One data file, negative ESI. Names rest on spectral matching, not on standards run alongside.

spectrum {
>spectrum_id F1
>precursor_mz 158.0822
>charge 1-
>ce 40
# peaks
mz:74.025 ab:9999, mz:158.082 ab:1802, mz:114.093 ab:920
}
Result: Likely formula C7H13NO3 ([M-H]-, ion C7H12NO3-). Class: Carboxylic acids and derivatives. RT 1.9 min.
Chance of each structure for C7H13NO3 [M-H]-: Isovalerylglycine, CC(C)CC(=O)NCC(=O)O, p=0.16; 2-methylbutyrylglycine, CCC(C)C(=O)NCC(=O)O, p=0.11; Gly-C5:0, CCCCC(=O)NCC(=O)O, p=0.03; none of these, p=0.70
Peak assignments: 158.082 = C7H12NO3- (precursor); 114.093 = C6H12NO-; 74.025 = C2H4NO2-

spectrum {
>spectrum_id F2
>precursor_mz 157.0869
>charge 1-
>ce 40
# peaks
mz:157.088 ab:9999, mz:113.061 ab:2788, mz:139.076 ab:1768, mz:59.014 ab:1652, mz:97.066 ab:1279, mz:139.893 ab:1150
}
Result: The ion is C8H13O3-. RT 1.9 min.
Peak assignments: 157.088 = C8H13O3- (precursor); 139.076 = C8H11O2-; 113.061 = C6H9O2-; 97.066 = C6H9O-; 59.014 = C2H3O2-

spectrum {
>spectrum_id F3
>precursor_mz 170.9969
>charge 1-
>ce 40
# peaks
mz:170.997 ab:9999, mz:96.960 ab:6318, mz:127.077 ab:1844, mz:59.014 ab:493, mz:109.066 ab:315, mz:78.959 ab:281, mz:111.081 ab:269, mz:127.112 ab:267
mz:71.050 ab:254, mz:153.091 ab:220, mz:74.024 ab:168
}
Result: The ion is C3H7O6S-. RT 2.0 min.
Peak assignments: 170.997 = C3H7O6S- (precursor); 96.960 = HO4S-; 59.014 = C2H3O2-

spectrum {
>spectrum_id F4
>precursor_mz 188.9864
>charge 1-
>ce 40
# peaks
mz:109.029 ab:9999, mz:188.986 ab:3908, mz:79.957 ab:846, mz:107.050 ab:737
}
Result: Likely formula C6H6O5S ([M-H]-, ion C6H5O5S-). RT 1.9 min.
Chance of each structure for C6H6O5S [M-H]-: Pyrocatechol sulfate, O=S(=O)(O)Oc1ccccc1O, p=0.33; Quinol sulfate, O=S(=O)(O)Oc1ccc(O)cc1, p=0.05; none of these, p=0.62
Peak assignments: 188.986 = C6H5O5S- (precursor); 109.029 = C6H5O2-

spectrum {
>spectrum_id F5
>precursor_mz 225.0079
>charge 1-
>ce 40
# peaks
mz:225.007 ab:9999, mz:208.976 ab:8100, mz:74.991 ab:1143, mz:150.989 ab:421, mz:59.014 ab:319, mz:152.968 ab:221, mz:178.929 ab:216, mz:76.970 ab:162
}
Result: Best formula C6H10O7S as [M-H]-; not identified further. RT 1.9 min.
Peak assignments: 225.007 = C6H9O7S- (precursor); 208.976 = C5H5O7S-; 150.989 = C3H3O7-; 74.991 = C2H3OS-

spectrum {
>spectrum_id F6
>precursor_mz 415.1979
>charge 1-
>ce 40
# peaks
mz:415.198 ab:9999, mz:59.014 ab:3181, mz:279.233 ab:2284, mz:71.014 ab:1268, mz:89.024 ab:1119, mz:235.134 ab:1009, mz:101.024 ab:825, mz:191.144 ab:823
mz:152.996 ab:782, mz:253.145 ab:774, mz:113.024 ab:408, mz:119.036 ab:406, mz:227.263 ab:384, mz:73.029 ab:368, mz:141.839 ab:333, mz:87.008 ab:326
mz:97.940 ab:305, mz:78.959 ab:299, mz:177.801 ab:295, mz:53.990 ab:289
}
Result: Likely formula C20H32O9 ([M-H]-, ion C20H31O9-). RT 1.9 min.
Peak assignments: 415.198 = C20H31O9- (precursor); 253.145 = C14H21O4-; 235.134 = C14H19O3-; 191.144 = C13H19O-; 119.036 = C4H7O4-; 113.024 = C5H5O3-; 101.024 = C4H5O3-; 89.024 = C3H5O3-; 73.029 = C3H5O2-; 71.014 = C3H3O2-; 59.014 = C2H3O2-

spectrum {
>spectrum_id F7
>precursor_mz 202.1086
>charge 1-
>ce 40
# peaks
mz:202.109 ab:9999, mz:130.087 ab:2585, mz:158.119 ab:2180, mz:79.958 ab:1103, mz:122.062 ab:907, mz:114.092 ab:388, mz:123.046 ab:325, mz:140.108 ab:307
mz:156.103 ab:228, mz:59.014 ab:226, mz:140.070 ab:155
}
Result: The ion is C9H16NO4-. RT 1.9 min.
Peak assignments: 202.109 = C9H16NO4- (precursor); 158.119 = C8H16NO2-; 156.103 = C8H14NO2-; 140.108 = C8H14NO-; 130.087 = C6H12NO2-; 123.046 = C7H7O2-; 122.062 = C7H8NO-; 114.092 = C6H12NO-; 59.014 = C2H3O2-

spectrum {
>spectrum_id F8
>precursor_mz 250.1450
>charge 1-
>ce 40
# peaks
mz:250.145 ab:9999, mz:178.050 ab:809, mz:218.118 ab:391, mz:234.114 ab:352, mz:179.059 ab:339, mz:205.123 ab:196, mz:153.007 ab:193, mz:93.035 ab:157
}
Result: Likely formula C14H21NO3 ([M-H]-, ion C14H20NO3-). RT 2.3 min.
Peak assignments: 250.145 = C14H20NO3- (precursor); 234.114 = C13H16NO3-; 218.118 = C13H16NO2-; 205.123 = C13H17O2-; 179.059 = C9H9NO3-•; 178.050 = C9H8NO3-; 93.035 = C6H5O-

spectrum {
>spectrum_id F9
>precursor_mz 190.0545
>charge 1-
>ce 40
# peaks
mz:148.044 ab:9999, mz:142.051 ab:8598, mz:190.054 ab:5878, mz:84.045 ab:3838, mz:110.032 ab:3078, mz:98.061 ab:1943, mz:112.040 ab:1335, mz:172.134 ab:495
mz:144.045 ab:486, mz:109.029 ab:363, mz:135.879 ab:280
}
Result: Putatively N-acetyl-dl-methionine (C7H13NO3S, [M-H]-): CSCCC(N=C(C)O)C(=O)O No standard was run, so an isomer is possible. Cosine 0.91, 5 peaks. RT 2.0 min.
Peak assignments: 190.054 = C7H12NO3S- (precursor); 148.044 = C5H10NO2S-; 142.051 = C6H8NO3-; 112.040 = C5H6NO2-; 98.061 = C5H8NO-; 84.045 = C4H6NO-

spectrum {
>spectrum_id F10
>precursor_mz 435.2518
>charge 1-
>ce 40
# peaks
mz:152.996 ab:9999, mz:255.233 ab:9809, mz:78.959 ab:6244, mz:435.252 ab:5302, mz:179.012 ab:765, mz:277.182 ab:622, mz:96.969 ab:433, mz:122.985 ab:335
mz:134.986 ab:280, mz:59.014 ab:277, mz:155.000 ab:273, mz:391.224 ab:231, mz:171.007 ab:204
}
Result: The ion is C21H40O7P-. Class: Glycerophospholipids. RT 2.3 min.
Peak assignments: 435.252 = C21H40O7P- (precursor); 255.233 = C16H31O2-; 179.012 = C5H8O5P-; 152.996 = C3H6O5P-; 96.969 = H2O4P-; 78.959 = O3P-

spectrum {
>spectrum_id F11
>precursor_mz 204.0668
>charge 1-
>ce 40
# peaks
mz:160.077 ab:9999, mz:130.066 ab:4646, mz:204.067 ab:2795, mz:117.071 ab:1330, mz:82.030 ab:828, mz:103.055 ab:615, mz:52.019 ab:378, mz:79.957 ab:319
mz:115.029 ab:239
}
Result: The ion is C11H10NO3-. RT 1.9 min.
Peak assignments: 204.067 = C11H10NO3- (precursor); 160.077 = C10H10NO-; 130.066 = C9H8N-; 117.071 = C9H9-; 103.055 = C8H7-; 82.030 = C4H4NO-

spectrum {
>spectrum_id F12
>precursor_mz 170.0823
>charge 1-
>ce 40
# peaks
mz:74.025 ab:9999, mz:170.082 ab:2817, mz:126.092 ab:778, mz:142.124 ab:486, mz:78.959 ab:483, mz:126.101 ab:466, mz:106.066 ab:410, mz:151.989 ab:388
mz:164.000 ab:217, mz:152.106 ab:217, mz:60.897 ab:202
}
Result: The ion is C8H12NO3-. RT 1.9 min.
Peak assignments: 170.082 = C8H12NO3- (precursor); 126.092 = C7H12NO-; 106.066 = C7H8N-; 74.025 = C2H4NO2-

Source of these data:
MS platform: Thermo Q Exactive HF-X Orbitrap
Method: negative ion data-dependent MS/MS
Run type: pooled QC
Sample: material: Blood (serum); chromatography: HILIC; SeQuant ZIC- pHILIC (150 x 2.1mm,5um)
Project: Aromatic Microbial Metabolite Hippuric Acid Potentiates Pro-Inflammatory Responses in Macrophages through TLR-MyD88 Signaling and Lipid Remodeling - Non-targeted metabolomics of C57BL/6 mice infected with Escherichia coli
